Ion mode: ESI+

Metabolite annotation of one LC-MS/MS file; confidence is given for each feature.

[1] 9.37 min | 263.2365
81.070 8 C6H9+ (loss of C12H22O)
95.085 12 C7H11+ (loss of C11H20O)
107.085 8 C8H11+ (loss of C10H20O)
109.101 11 C8H13+ (loss of C10H18O)
119.085 9 C9H11+ (loss of C9H20O)
121.101 10
123.117 9 C9H15+ (loss of C9H16O)
133.101 7
135.116 9 C10H15+ (loss of C8H16O)
147.116 6
149.132 9 C11H17+ (loss of C7H14O)
161.132 8 C12H17+ (loss of C6H14O)
163.148 6 C12H19+ (loss of C6H12O)
175.148 13 C13H19+ (loss of C5H12O)
189.163 11 C14H21+ (loss of C4H10O)
245.116 7
245.153 8
245.226 100 C18H29+ (loss of H2O)
Interpretation: Composition C18H31O+; not identified further.

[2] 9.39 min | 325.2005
81.070 13 C6H9+
95.085 10 C7H11+
113.059 11 C6H9O2+
119.085 14 C9H11+
123.117 58 C9H15+
135.116 10 C10H15+ (loss of C8H14O5)
147.116 13
193.122 35 C12H17O2+ (loss of C6H12O3)
195.137 51 C12H19O2+ (loss of C6H10O3)
229.158 30 C16H21O+ (loss of C2H8O4)
243.174 16 C17H23O+ (loss of CH6O4)
247.169 23 C16H23O2+ (loss of C2H6O3)
261.184 40 C17H25O2+ (loss of CH2O2 + H2O)
265.179 20 C16H25O3+ (loss of C2H4O2)
271.168 51 C18H23O2+ (loss of 3 H2O)
289.179 58 C18H25O3+ (loss of 2 H2O)
307.190 39 C18H27O4+ (loss of H2O)
325.201 100 C18H29O5+ (precursor)
Interpretation: Composition C18H29O5+; not identified further.

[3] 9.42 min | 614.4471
87.044 3
87.080 2
97.065 23 C6H9O+
99.080 4
101.096 3
115.075 100 C6H11O2+
117.091 28 C6H13O2+
157.122 2
173.117 4 C9H17O3+
175.133 12 C9H19O3+
233.174 4 C12H25O4+
447.346 3
Interpretation: C30H64NO11+; most likely C30H60O11 as [M+NH4]+. No structure assigned.
Possible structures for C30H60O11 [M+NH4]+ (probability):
- CC(O)COC(C)COC(C)COC(C)COC(C)COC(C)COC(C)COC(C)COC(C)COCC1CO1 (in silico): 14%
- CC(CO)OCC(C)OCC(C)OCC(C)OCC(C)OCC(C)OCC(C)OCC(C)OCC(C)OCC1CO1 (in silico): 3%
- other: 83%

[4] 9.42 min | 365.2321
81.070 79 C6H9+
93.070 66 C7H9+
95.085 100 C7H11+
105.070 51 C8H9+
107.085 80 C8H11+
109.101 89 C8H13+
119.085 67 C9H11+
121.101 76
133.101 65
135.116 46 C10H15+
145.101 53
147.117 59
149.096 46 C10H13O+
159.117 54
173.132 46 C13H17+ (loss of C8H16O5)
215.143 52 C15H19O+ (loss of C6H14O4)
329.210 60 C21H29O3+ (loss of 2 H2O)
347.217 61
Interpretation: Level 3: related to the [M+H-H2O]+ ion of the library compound, CC1CCC2(CO)C(C(=O)O)=CCCC2C1(C)CCC(CO)CCO, with +CO (+27.9949 Da). Ion formula C21H33O5+. The link is tentative.

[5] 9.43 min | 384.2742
113.059 11 C6H9O2+
131.070 10 C6H11O3+
133.101 25
145.101 16
159.117 8
171.116 8 C13H15+
173.132 8 C13H17+
187.148 100 C14H19+ (loss of C7H19NO5)
199.148 69 C15H19+ (loss of C6H19NO5)
217.158 70
227.179 14
239.179 25 C18H23+ (loss of C3H15NO5)
257.189 18 C18H25O+ (loss of C3H13NO4)
281.190 11 C20H25O+ (loss of CH13NO4)
299.199 35 C20H27O2+ (loss of CH11NO3)
317.212 9
331.227 12
349.236 19 C21H33O4+ (loss of H2O + NH3)
Interpretation: C21H38NO5+; most likely C21H34O5 as [M+NH4]+. No structure assigned.

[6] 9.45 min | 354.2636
95.085 8 C7H11+
107.085 10 C8H11+
109.101 8 C8H13+
125.096 45 C8H13O+
127.111 7 C8H15O+
135.080 10 C9H11O+
135.116 9 C10H15+
145.101 16
149.096 8 C10H13O+
161.096 13 C11H13O+ (loss of C9H23NO3)
163.111 44 C11H15O+ (loss of C9H21NO3)
193.158 10 C13H21O+ (loss of C7H15NO3)
211.169 10 C13H23O2+ (loss of C7H13NO2)
215.143 11
283.204 11 C20H27O+ (loss of H9NO3)
301.215 31 C20H29O2+ (loss of 2 H2O + NH3)
319.191 7
319.226 100 C20H31O3+ (loss of H2O + NH3)
Interpretation: Composition C20H36NO4+; not identified further.

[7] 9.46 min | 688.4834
97.065 2
99.080 3
101.096 2
103.075 13 C5H11O2+
115.075 9 C6H11O2+
117.091 39 C6H13O2+
131.070 100 C6H11O3+
175.133 16 C9H19O3+
189.112 17 C9H17O4+
230.247 5 C14H32NO+
233.174 4 C12H25O4+
247.153 3
447.346 3
Interpretation: C33H70NO13+; most likely C33H66O13 as [M+NH4]+. No structure assigned.
Possible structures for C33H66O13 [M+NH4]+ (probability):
- CC(O)COC(C)COC(C)COC(C)COC(C)COC(C)COC(C)COC(C)COC(C)COC(C)COC(C)C(=O)O (in silico): 12%
- CC(O)COC(C)COC(C)COC(C)COC(C)COC(C)COC(C)COC(C)COC(C)COC(C)COCCC(=O)O: 6%
- other: 82%

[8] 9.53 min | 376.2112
81.070 15 C6H9+
93.070 12 C7H9+
95.085 20 C7H11+
107.085 15 C8H11+
109.101 16 C8H13+
121.101 11
133.101 13
177.091 15 C11H13O2+ (loss of C10H17NO3)
281.153 35 C19H21O2+ (loss of C2H9NO3)
299.164 36 C19H23O3+ (loss of C2H7NO2)
309.147 40 C20H21O3+ (loss of CH9NO2)
323.201 14
327.158 100 C20H23O4+ (loss of CH7NO)
341.174 18 C21H25O4+ (loss of H2O + NH3)
341.212 32
345.169 28 C20H25O5+ (loss of CH5N)
359.185 26 C21H27O5+ (loss of NH3)
376.214 20 C21H30NO5+ (precursor)
Interpretation: C21H30NO5+; most likely C21H26O5 as [M+NH4]+. No structure assigned.

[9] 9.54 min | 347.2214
93.070 6 C7H9+
95.085 6 C7H11+
107.085 7 C8H11+
109.101 5 C8H13+
121.101 9
129.018 8 C5H5O4+
161.096 8 C11H13O+ (loss of C10H18O3)
175.111 4 C12H15O+ (loss of C9H16O3)
189.127 4 C13H17O+ (loss of C8H14O3)
195.116 6
213.127 5 C15H17O+ (loss of C6H14O3)
241.194 6 C18H25+ (loss of C3H6O4)
251.179 24 C19H23+ (loss of C2H8O4)
269.189 21 C19H25O+ (loss of C2H6O3)
297.183 9 C20H25O2+ (loss of CH6O2)
315.195 100 C20H27O3+ (loss of CH4O)
317.210 10 C20H29O3+ (loss of CH2O)
347.221 35 C21H31O4+ (precursor)
Interpretation: C21H31O4+; most likely C21H30O4 as [M+H]+. No structure assigned.

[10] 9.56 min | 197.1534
81.070 46 C6H9+ (loss of C6H12O2)
95.085 100 C7H11+ (loss of C5H10O2)
107.085 23 C8H11+ (loss of C4H10O2)
109.101 37 C8H13+ (loss of C4H8O2)
119.085 21 C9H11+ (loss of C3H10O2)
123.080 83 C8H11O+ (loss of C4H10O)
123.116 19 C9H15+ (loss of C3H6O2)
133.101 23
137.096 22 C9H13O+ (loss of C3H8O)
137.132 72 C10H17+ (loss of C2H4O2)
141.091 98 C8H13O2+ (loss of C4H8)
151.111 19 C10H15O+ (loss of C2H6O)
151.148 26 C11H19+ (loss of CH2O2)
155.143 33 C10H19O+ (loss of C2H2O)
161.132 24 C12H17+ (loss of 2 H2O)
179.106 33
179.142 24 C12H19O+ (loss of H2O)
197.153 99 C12H21O2+ (precursor)
Interpretation: Composition C12H21O2+; not identified further.

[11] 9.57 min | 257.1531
95.087 9
109.101 6 C8H13+ (loss of C9H8O2)
157.101 8 C12H13+ (loss of C5H8O2)
169.101 7 C13H13+ (loss of C4H8O2)
171.117 8 C13H15+ (loss of C4H6O2)
183.116 9 C14H15+ (loss of C3H6O2)
187.111 8 C13H15O+ (loss of C4H6O)
197.096 6 C14H13O+ (loss of C3H8O)
197.132 18 C15H17+ (loss of C2H4O2)
199.111 100 C14H15O+ (loss of C3H6O)
199.147 9 C15H19+ (loss of C2H2O2)
211.148 9 C16H19+ (loss of CH2O2)
215.143 7 C15H19O+ (loss of C2H2O)
225.073 9
229.158 6 C16H21O+ (loss of CO)
239.143 20 C17H19O+ (loss of H2O)
240.096 53
257.152 54 C17H21O2+ (precursor)
Interpretation: Composition C17H21O2+; not identified further.

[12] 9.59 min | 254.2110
81.070 25 C6H9+ (loss of C9H19NO2)
93.070 15 C7H9+ (loss of C8H19NO2)
95.085 24 C7H11+ (loss of C8H17NO2)
105.070 16 C8H9+ (loss of C7H19NO2)
107.085 15 C8H11+ (loss of C7H17NO2)
109.101 17 C8H13+ (loss of C7H15NO2)
111.080 9 C7H11O+ (loss of C8H17NO)
119.085 37 C9H11+ (loss of C6H17NO2)
121.101 100
133.101 16
139.111 31 C9H15O+ (loss of C6H13NO)
145.101 17
159.117 46
161.132 85 C12H17+ (loss of C3H11NO2)
177.163 26 C13H21+ (loss of C2H7NO2)
201.163 87 C15H21+ (loss of 2 H2O + NH3)
219.174 49 C15H23O+ (loss of H2O + NH3)
237.184 46 C15H25O2+ (loss of NH3)
Interpretation: Composition C15H28NO2+; not identified further.

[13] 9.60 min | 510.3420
86.096 4 C5H12N+
104.107 100 C5H14NO+
132.102 23 C6H14NO2+
178.107 6 C7H16NO4+
510.342 70 C28H48NO7+ (precursor)
Interpretation: Composition C28H48NO7+; not identified further. Class: Fatty Acyls.

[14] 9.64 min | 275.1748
85.101 24 C6H13+ (loss of C10H10N2O2)
98.023 100 C4H4NO2+ (loss of C12H19N)
102.128 8 C6H16N+ (loss of C10H7NO2)
146.060 3
174.055 23 C10H8NO2+ (loss of C6H15N)
182.117 97 C10H16NO2+ (loss of C6H7N)
191.081 3
257.153 3
Interpretation: C16H23N2O2+; most likely C16H22N2O2 as [M+H]+. No structure assigned. Class: Benzene and substituted derivatives.

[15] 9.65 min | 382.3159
95.085 7 C7H11+
97.101 6 C7H13+
101.096 7 C6H13O+
107.085 5 C8H11+
109.101 5 C8H13+
115.112 64 C7H15O+
117.091 40 C6H13O2+
121.101 5
173.153 100 C10H21O2+
175.132 7 C9H19O3+
231.195 7
287.199 5
301.215 6
329.209 8
329.247 6
333.204 5
347.221 11
365.288 24 C19H41O6+ (loss of NH3)
Interpretation: C19H44NO6+; most likely C19H40O6 as [M+NH4]+. No structure assigned. Class: Organooxygen compounds.
Possible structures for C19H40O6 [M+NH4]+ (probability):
- 5,8,11,14-tetramethyl-4,7,10,13,16-pentaoxaicosan-2-ol, CCCCOCC(C)OCC(C)OCC(C)OCC(C)OCC(C)O: 47%
- CCCCOC(C)COC(C)COC(C)COC(C)COC(C)CO: 11%
- CC(C)COC(C)COC(C)COC(C)COC(C)COC(C)CO: 9%
- other: 33%

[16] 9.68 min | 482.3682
81.070 14 C6H9+
95.085 5 C7H11+
97.065 7 C6H9O+
99.080 32 C6H11O+
101.096 10 C6H13O+
107.085 4
109.101 5 C8H13+
115.075 33 C6H11O2+
117.091 14 C6H13O2+
121.101 4
127.111 5 C8H15O+
157.122 100 C9H17O2+
166.159 4
175.133 7 C9H19O3+
197.132 4 C15H17+
215.164 9 C12H23O3+
465.340 5 C24H49O8+ (loss of NH3)
482.367 6 C24H52NO8+ (precursor)
Interpretation: C24H52NO8+; most likely C24H48O8 as [M+NH4]+. No structure assigned.

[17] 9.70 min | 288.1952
81.070 3
83.086 3
94.065 5 C6H8N+ (loss of C12H18O2)
95.085 3
106.065 5 C7H8N+ (loss of C11H18O2)
107.085 4 C8H11+ (loss of C10H15NO2)
125.096 67 C8H13O+ (loss of C10H13NO)
146.096 38 C10H12N+ (loss of C8H14O2)
162.127 18 C11H16N+ (loss of C7H10O2)
164.107 23 C10H14NO+ (loss of C8H12O)
172.111 13 C12H14N+ (loss of C6H12O2)
200.143 100 C14H18N+ (loss of C4H8O2)
218.154 66 C14H20NO+ (loss of C4H6O)
232.169 19 C15H22NO+ (loss of C3H4O)
235.205 4
270.154 8
270.187 4
288.196 33 C18H26NO2+ (precursor)
Interpretation: Composition C18H26NO2+; not identified further.

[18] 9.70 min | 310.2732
81.070 100 C6H9+
86.060 50 C4H8NO+
93.070 24 C7H9+
95.085 58 C7H11+
105.070 20 C8H9+
107.085 24 C8H11+
109.101 34 C8H13+
119.085 22 C9H11+ (loss of C10H25NO2)
121.101 25
123.116 20 C9H15+ (loss of C10H21NO2)
131.085 18 C10H11+ (loss of C9H25NO2)
133.101 21
135.117 21 C10H15+ (loss of C9H21NO2)
145.101 21
257.189 20
275.200 58
292.263 59 C19H34NO+ (loss of H2O)
293.210 29
Interpretation: Composition C19H36NO2+; not identified further.

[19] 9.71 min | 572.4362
81.070 3
87.080 3
89.060 5 C4H9O2+
95.085 2
101.096 6 C6H13O+
107.085 3
109.101 2
115.075 4
117.091 12 C6H13O2+
131.106 100 C7H15O2+
145.122 4 C8H17O2+
159.137 2
175.133 6 C9H19O3+
189.148 16 C10H21O3+
233.174 3
447.345 4
Interpretation: C28H62NO10+; most likely C28H58O10 as [M+NH4]+. No structure assigned. Class: Organooxygen compounds.
Possible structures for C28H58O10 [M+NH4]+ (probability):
- COCC(C)OCC(C)OCC(C)OCC(C)OCC(C)OCC(C)OCC(C)OCC(C)OCC(C)O: 24%
- COC(C)COC(C)COC(C)COC(C)COC(C)COC(C)COC(C)COC(C)COC(C)CO: 9%
- other: 67%

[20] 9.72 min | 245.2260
81.070 3 C6H9+ (loss of C12H20)
95.085 6 C7H11+ (loss of C11H18)
105.070 3 C8H9+ (loss of C10H20)
107.085 4 C8H11+ (loss of C10H18)
109.101 7 C8H13+ (loss of C10H16)
119.085 4 C9H11+ (loss of C9H18)
121.101 6
123.116 7 C9H15+ (loss of C9H14)
133.101 4
135.116 5 C10H15+ (loss of C8H14)
137.132 3 C10H17+ (loss of C8H12)
147.116 4
149.132 7 C11H17+ (loss of C7H12)
161.132 6 C12H17+ (loss of C6H12)
163.148 6 C12H19+ (loss of C6H10)
175.148 15 C13H19+ (loss of C5H10)
189.163 15 C14H21+ (loss of C4H8)
245.226 100 C18H29+ (precursor)
Interpretation: Composition C18H29+; not identified further.

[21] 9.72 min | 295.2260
81.070 19 C6H9+
95.085 37 C7H11+
97.065 50 C6H9O+ (loss of C12H22O2)
107.085 30 C8H11+ (loss of C10H20O3)
109.101 24 C8H13+ (loss of C10H18O3)
119.085 18 C9H11+ (loss of C9H20O3)
121.101 35
135.080 52 C9H11O+ (loss of C9H20O2)
159.117 19
163.148 59 C12H19+ (loss of C6H12O3)
177.163 100 C13H21+ (loss of C5H10O3)
189.163 30 C14H21+ (loss of C4H10O3)
195.174 21 C13H23O+ (loss of C5H8O2)
201.163 27 C15H21+ (loss of C3H10O3)
215.179 56 C16H23+ (loss of C2H8O3)
241.195 24 C18H25+ (loss of 3 H2O)
259.205 57 C18H27O+ (loss of 2 H2O)
277.215 18 C18H29O2+ (loss of H2O)
Interpretation: C18H31O3+; most likely C18H30O3 as [M+H]+. No structure assigned.

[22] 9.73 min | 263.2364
81.070 7 C6H9+ (loss of C12H22O)
95.085 11 C7H11+ (loss of C11H20O)
107.085 8 C8H11+ (loss of C10H20O)
109.101 10 C8H13+ (loss of C10H18O)
119.085 6 C9H11+ (loss of C9H20O)
121.101 11
123.116 8 C9H15+ (loss of C9H16O)
135.116 8 C10H15+ (loss of C8H16O)
137.132 7 C10H17+ (loss of C8H14O)
149.132 8 C11H17+ (loss of C7H14O)
161.132 7 C12H17+ (loss of C6H14O)
163.148 7 C12H19+ (loss of C6H12O)
175.057 9
175.148 14 C13H19+ (loss of C5H12O)
189.073 9
189.163 12 C14H21+ (loss of C4H10O)
203.088 6
245.226 100 C18H29+ (loss of H2O)
Interpretation: Composition C18H31O+; not identified further.

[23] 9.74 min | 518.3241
86.096 11 C5H12N+
93.070 2
95.085 2
104.107 15 C5H14NO+
109.101 2
121.101 2
125.000 6 C2H6O4P+
184.073 100 C5H15NO4P+
500.313 2
518.326 5 C26H49NO7P+ (precursor)
Interpretation: lysophosphatidylcholine; LPC 18:3; C26H48NO7P; [M+H]+. Double-bond position and branching are not determined.

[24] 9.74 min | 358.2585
93.070 2
107.049 2
109.064 2
121.064 29 C8H9O+
147.080 4
149.096 100 C10H13O+
189.127 3
207.137 12
341.232 3
Interpretation: The ion is best explained as C19H36NO5+.

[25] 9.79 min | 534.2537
81.070 17 C6H9+
93.070 15 C7H9+
95.085 28 C7H11+
107.085 23 C8H11+
109.101 23 C8H13+
119.085 18 C9H11+
121.101 15
133.101 14
135.117 15 C10H15+
137.096 24 C9H13O+
145.101 16
149.096 14 C10H13O+
155.070 100 C8H11O3+
159.116 14
316.198 15
456.281 36
499.303 16
516.306 16
Interpretation: C24H40NO12+; most likely C24H36O12 as [M+NH4]+. No structure assigned.
Possible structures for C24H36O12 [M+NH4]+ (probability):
- CC1CC(=O)OC(C)CC(=O)OC(C)CC(=O)OC(C)CC(=O)OC(C)CC(=O)OC(C)CC(=O)O1: 37%
- other: 63%

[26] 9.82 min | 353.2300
109.101 9 C8H13+
113.059 9 C6H9O2+
159.116 15
165.127 12 C11H17O+ (loss of C9H16O4)
175.148 15 C13H19+ (loss of C7H14O5)
177.127 15 C12H17O+ (loss of C8H16O4)
199.147 9
213.163 18
217.158 18 C15H21O+ (loss of C5H12O4)
221.153 13 C14H21O2+ (loss of C6H12O3)
231.174 30 C16H23O+ (loss of C4H10O4)
235.169 25 C15H23O2+ (loss of C5H10O3)
249.184 11 C16H25O2+ (loss of C4H8O3)
259.168 60 C17H23O2+ (loss of C3H10O3)
277.179 100 C17H25O3+ (loss of C3H8O2)
293.210 13 C18H29O3+ (loss of C2H4O2)
295.189 100 C17H27O4+ (loss of C3H6O)
335.221 36 C20H31O4+ (loss of H2O)
Interpretation: C20H33O5+; most likely C20H32O5 as [M+H]+. No structure assigned.

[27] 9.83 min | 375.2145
81.070 4 C6H9+
95.085 5 C7H11+
107.085 4 C8H11+
109.101 4 C8H13+
119.085 3 C9H11+
121.101 4
123.116 3 C9H15+
133.101 3
145.101 3
273.182 5 C16H26NaO2+ (loss of C4H6O3)
312.205 3 C19H29NaO2+•
313.213 28 C19H30NaO2+ (loss of CH2O3)
331.224 26 C19H32NaO3+ (loss of CO2)
340.200 5
357.202 5 C20H30NaO4+ (loss of H2O)
357.242 3
358.212 3 C20H31NaO4+•
375.213 100 C20H32NaO5+ (precursor)
Interpretation: C20H32NaO5+; most likely C20H32O5 as [M+Na]+. No structure assigned.
Possible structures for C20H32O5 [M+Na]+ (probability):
- Neorustmicin D, CCC1OC(=O)C(C)C(O)C(=O)CC(C)=CC(C)C(O)C(C)=CC1C: 15%
- Narbonolide, CCC1OC(=O)C(C)C(=O)C(C)C(O)C(C)CC(C)C(=O)C=CC1C: 8%
- Neorustmicin C, CCC1OC(=O)C(C)C(O)C(C)=CC(=O)CC(C)C(O)C(C)=CC1C: 7%
- other: 70%

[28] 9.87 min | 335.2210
81.070 69 C6H9+
93.070 59 C7H9+
95.085 93 C7H11+
107.085 80 C8H11+
109.101 80 C8H13+
119.085 65 C9H11+
121.101 73
133.101 67
145.101 57
147.116 68
159.116 51
173.132 53 C13H17+ (loss of C7H14O4)
199.148 51 C15H19+ (loss of C5H12O4)
271.205 60 C19H27O+ (loss of CH2O2 + H2O)
289.214 58
299.199 65 C20H27O2+ (loss of 2 H2O)
317.210 95 C20H29O3+ (loss of H2O)
335.218 100 C20H31O4+ (precursor)
Interpretation: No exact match. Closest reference: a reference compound, CC1CCC2(CO)C(C(=O)O)=CCCC2C1(C)CCC(CO)CCO ([M+H-2H2O]+ 319.2268), shifted by +15.9949 (+O). That gives C20H31O4+. Probably an extra oxygen (hydroxylated or oxidized form); the site is not known. The link is tentative. Co-elutes with 26, which gives this ion as a fragment: possibly formed in the source.

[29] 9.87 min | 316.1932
81.070 5 C6H9+
85.065 4 C5H9O+
93.070 5 C7H9+
95.085 6 C7H11+
102.091 5 C5H12NO+
107.085 4 C8H11+
113.042 5 C6H9S+
127.057 8 C7H11S+ (loss of C9H19NO3)
135.117 11 C10H15+ (loss of C6H15NO3S)
157.104 6 C9H17S+ (loss of C7H13NO3)
169.104 99 C10H17S+ (loss of C6H13NO3)
181.122 4 C11H17O2+ (loss of C5H13NOS)
186.131 26 C10H20NS+ (loss of C6H10O3)
215.110 100 C11H19O2S+ (loss of C5H11NO)
232.136 55 C11H22NO2S+ (loss of C5H8O)
270.188 14 C15H28NOS+ (loss of CH2O2)
298.186 10
316.195 13 C16H30NO3S+ (precursor)
Interpretation: C16H30NO3S+; most likely C16H29NO3S as [M+H]+. No structure assigned.
